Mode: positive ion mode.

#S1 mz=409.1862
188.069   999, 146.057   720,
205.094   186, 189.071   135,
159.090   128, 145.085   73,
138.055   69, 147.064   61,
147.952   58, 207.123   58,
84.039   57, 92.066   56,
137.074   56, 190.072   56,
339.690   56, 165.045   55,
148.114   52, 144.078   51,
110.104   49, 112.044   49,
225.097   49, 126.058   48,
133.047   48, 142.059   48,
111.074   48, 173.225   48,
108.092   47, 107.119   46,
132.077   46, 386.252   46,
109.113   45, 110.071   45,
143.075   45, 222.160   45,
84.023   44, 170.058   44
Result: Ion C22H25N4O4+, likely [M+H]+ of C22H24N4O4; structure open. Retention 2.6 min.
Peaks:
- 110.071: C5H8N3+
- 138.055: C7H8NO2+
- 145.085: C7H13O3+
- 147.064: C6H11O4+
- 159.090: C10H11N2+
- 205.094: C6H13N4O4+
- 207.123: C10H15N4O+
- 222.160: C12H20N3O+ loss of C10H5NO3
- 225.097: C9H13N4O3+ loss of C13H12O

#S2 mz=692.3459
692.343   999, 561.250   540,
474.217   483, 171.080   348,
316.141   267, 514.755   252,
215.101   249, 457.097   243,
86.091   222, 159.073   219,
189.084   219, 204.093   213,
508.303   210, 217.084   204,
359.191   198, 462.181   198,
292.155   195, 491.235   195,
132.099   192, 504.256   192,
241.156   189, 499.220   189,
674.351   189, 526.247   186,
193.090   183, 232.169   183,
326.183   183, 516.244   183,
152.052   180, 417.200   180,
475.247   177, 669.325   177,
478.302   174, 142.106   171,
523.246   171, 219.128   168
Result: Unassigned. Retention 3.1 min.

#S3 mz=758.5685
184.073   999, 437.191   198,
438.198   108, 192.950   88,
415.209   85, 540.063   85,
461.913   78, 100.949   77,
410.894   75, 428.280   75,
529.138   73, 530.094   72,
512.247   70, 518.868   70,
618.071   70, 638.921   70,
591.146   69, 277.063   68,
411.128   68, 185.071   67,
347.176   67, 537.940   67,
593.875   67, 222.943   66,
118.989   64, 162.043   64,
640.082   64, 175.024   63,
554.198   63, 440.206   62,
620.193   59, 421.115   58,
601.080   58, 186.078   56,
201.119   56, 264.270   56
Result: phosphatidylcholine; PC 34:2; C42H80NO8P; [M+H]+. Retention 6.2 min.
Peaks:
- 118.989: C3H4O3P+
- 264.270: C18H34N+

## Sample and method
Organism listed for the study: Homo sapiens
Mass spectrometer: maXis
Preparation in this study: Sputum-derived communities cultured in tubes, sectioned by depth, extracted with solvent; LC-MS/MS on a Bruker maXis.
Treatment: tobramycin
Material: sputum culture section
Title: 3D WinCF Tubes
Accession: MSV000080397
